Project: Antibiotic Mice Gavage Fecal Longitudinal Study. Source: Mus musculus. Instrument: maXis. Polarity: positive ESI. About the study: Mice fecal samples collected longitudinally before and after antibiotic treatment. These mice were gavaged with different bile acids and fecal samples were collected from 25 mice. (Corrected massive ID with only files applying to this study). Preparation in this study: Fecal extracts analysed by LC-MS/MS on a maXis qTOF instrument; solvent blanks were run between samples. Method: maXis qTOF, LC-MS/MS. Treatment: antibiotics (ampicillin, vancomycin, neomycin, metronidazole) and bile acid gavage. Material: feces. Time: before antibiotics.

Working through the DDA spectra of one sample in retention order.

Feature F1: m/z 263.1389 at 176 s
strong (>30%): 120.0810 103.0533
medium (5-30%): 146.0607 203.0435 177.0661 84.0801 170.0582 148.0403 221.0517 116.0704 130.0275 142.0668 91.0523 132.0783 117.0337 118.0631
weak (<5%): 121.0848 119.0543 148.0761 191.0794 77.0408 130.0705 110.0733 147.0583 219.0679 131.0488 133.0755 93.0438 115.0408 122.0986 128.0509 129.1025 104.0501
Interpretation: Ion C14H19N2O3+, likely [M+H]+ of C14H18N2O3; structure open. Class: Carboxylic acids and derivatives.
Fragment ions: m/z 84.0801 C5H10N+; m/z 103.0533 C8H7+; m/z 116.0704 C5H10NO2+; m/z 117.0337 C8H5O+; m/z 120.0810 C8H10N+; m/z 146.0607 C9H8NO+; m/z 148.0761 C9H10NO+; m/z 177.0661 C9H9N2O2+

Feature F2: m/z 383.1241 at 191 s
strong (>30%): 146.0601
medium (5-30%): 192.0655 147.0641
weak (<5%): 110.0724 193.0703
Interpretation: Ion formula C20H19N2O6+; adduct and structure open.
Fragment ions: m/z 146.0601 C9H8NO+; m/z 192.0655 C10H10NO3+
Possible structures for C10H9NO3 [2M+H]+ (probability): 5-hydroxyindole-3-acetic acid, O=C(O)Cc1c[nH]c2ccc(O)cc12: 30%; (2-oxo-2,3-dihydro-1H-indol-3-yl)acetic acid, O=C(O)CC1C(O)=Nc2ccccc21: 12%; not listed: 58%

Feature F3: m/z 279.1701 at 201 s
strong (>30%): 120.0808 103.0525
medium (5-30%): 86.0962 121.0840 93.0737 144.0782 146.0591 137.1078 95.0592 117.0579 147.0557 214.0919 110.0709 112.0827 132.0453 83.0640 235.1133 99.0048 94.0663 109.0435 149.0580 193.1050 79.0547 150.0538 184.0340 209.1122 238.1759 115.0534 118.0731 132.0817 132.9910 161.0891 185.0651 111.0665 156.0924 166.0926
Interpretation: Ion C15H23N2O3+, likely [M+H]+ of C15H22N2O3; structure open. Class: Carboxylic acids and derivatives.
Fragment ions: m/z 79.0547 C6H7+; m/z 86.0962 C5H12N+; m/z 115.0534 C9H7+; m/z 120.0808 C8H10N+; m/z 137.1078 C8H13N2+; m/z 146.0591 C9H8NO+; m/z 147.0557 C8H7N2O+

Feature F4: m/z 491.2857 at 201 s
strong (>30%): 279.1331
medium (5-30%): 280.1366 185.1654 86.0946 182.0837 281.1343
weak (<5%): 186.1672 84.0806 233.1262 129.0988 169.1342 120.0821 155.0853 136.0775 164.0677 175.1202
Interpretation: Ion C25H39N4O6+, likely [M+H]+ of C25H38N4O6; structure open.
Fragment ions: m/z 84.0806 C5H10N+; m/z 185.1654 C10H21N2O+; m/z 279.1331 C14H19N2O4+
Possible structures for C25H38N4O6 [M+H]+ (probability): CCC(C)C(NC(=O)C(N)C(C)C)C(=O)N1CCCC1C(=O)NC(Cc1ccc(O)cc1)C(=O)O (in silico): 5%; CC(C)CC(N)C(=O)NC(C(=O)N1CCCC1C(=O)NC(Cc1ccc(O)cc1)C(=O)O)C(C)C (in silico): 3%; CCC(C)C(N)C(=O)NC(C(=O)N1CCCC1C(=O)NC(Cc1ccc(O)cc1)C(=O)O)C(C)C (in silico): 3%; CC(C)CC(NC(=O)C(N)C(C)C)C(=O)N1CCCC1C(=O)NC(Cc1ccc(O)cc1)C(=O)O (in silico): 3%; not listed: 86%

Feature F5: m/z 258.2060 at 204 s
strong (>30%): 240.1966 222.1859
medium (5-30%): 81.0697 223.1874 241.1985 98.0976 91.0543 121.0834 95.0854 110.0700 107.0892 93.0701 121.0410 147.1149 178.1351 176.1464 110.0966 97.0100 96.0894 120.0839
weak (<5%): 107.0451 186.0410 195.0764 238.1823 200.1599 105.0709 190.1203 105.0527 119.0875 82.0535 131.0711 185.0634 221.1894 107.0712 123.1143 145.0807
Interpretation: Ion formula C14H28NO3+; adduct and structure open.
Fragment ions: m/z 81.0697 C6H9+; m/z 91.0543 C7H7+; m/z 93.0701 C7H9+; m/z 95.0854 C7H11+; m/z 110.0966 C7H12N+; m/z 131.0711 C6H11O3+; m/z 222.1859 C14H24NO+; m/z 240.1966 C14H26NO2+

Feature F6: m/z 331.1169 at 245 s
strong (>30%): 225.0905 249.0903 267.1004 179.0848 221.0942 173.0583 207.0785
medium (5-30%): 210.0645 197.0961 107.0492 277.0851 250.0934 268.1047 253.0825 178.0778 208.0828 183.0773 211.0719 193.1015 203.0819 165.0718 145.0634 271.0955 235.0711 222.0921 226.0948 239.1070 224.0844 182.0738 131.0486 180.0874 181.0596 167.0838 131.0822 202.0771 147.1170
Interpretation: Ion C18H19O6+, likely [M+H]+ of C18H18O6; structure open.
Fragment ions: m/z 107.0492 C7H7O+; m/z 131.0486 C9H7O+; m/z 147.1170 C11H15+; m/z 178.0778 C14H10+•; m/z 179.0848 C14H11+; m/z 193.1015 C15H13+; m/z 197.0961 C14H13O+; m/z 225.0905 C15H13O2+; m/z 239.1070 C16H15O2+; m/z 249.0903 C17H13O2+; m/z 267.1004 C17H15O3+; m/z 271.0955 C16H15O4+; m/z 277.0851 C18H13O3+

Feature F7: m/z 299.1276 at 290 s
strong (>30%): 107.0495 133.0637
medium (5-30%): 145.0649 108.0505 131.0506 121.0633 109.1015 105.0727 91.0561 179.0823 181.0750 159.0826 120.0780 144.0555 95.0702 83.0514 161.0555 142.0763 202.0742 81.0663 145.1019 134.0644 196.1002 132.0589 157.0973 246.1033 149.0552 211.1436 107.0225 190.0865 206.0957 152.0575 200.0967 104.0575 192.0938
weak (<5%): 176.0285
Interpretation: Ion formula C18H19O4+; adduct and structure open.
Fragment ions: m/z 107.0495 C7H7O+; m/z 109.1015 C8H13+; m/z 133.0637 C9H9O+; m/z 145.0649 C10H9O+; m/z 145.1019 C11H13+
Possible structures for C18H18O4 [M+H]+ (probability): Enterolactone, O=C1OCC(Cc2cccc(O)c2)C1Cc1cccc(O)c1: 7%; 3,4-bis[(4-hydroxyphenyl)methyl]oxolan-2-one, O=C1OCC(Cc2ccc(O)cc2)C1Cc1ccc(O)cc1: 3%; not listed: 90%

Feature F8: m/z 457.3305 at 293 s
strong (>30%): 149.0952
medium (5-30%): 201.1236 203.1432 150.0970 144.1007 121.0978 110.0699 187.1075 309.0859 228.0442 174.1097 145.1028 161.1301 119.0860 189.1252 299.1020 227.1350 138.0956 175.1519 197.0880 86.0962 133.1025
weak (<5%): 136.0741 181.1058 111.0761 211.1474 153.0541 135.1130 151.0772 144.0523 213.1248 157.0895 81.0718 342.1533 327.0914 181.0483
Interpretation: Ion formula C29H45O4+; adduct and structure open.
Fragment ions: m/z 119.0860 C9H11+; m/z 149.0952 C10H13O+; m/z 153.0541 C8H9O3+; m/z 203.1432 C14H19O+; m/z 211.1474 C16H19+

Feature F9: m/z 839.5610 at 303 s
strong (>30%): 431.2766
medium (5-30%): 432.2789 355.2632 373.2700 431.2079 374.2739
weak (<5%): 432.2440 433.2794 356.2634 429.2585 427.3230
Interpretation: Ion formula C48H80NaO10+; adduct and structure open. Class: Steroids and steroid derivatives.
Fragment ions: m/z 355.2632 C24H35O2+; m/z 373.2700 C22H38NaO3+; m/z 431.2079 C24H31O7+; m/z 431.2766 C24H40NaO5+

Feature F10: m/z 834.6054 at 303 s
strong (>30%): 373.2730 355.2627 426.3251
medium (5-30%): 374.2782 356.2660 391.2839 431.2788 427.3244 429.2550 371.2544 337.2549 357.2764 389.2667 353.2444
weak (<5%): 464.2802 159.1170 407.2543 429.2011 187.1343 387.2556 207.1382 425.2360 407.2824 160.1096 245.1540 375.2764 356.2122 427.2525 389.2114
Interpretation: Ion formula C48H84NO10+; adduct and structure open. Class: Steroids and steroid derivatives.
Fragment ions: m/z 159.1170 C12H15+; m/z 355.2627 C24H35O2+; m/z 373.2730 C24H37O3+; m/z 389.2667 C24H37O4+; m/z 391.2839 C24H39O4+; m/z 427.3244 C31H41N+•; m/z 431.2788 C26H39O5+

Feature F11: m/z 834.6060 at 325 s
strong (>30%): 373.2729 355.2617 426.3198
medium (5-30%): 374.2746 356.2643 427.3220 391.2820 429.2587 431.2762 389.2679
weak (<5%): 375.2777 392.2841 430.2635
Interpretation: Ion formula C48H84NO10+; adduct and structure open. Class: Steroids and steroid derivatives.
Fragment ions: m/z 355.2617 C24H35O2+; m/z 373.2729 C24H37O3+; m/z 389.2679 C24H37O4+; m/z 391.2820 C24H39O4+; m/z 426.3198 C24H44NO5+; m/z 429.2587 C33H33+

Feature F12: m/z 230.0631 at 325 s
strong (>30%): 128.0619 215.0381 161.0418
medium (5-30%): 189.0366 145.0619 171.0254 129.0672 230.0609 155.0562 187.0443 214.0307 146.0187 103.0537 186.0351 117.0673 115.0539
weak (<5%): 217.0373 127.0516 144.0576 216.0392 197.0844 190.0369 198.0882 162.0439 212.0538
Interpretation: Ion formula C13H12NOS+; adduct and structure open.
Fragment ions: m/z 103.0537 C8H7+; m/z 115.0539 C9H7+; m/z 128.0619 C10H8+•; m/z 161.0418 C10H9S+; m/z 171.0254 C11H7S+; m/z 189.0366 C11H9OS+; m/z 230.0609 C13H12NOS+ precursor
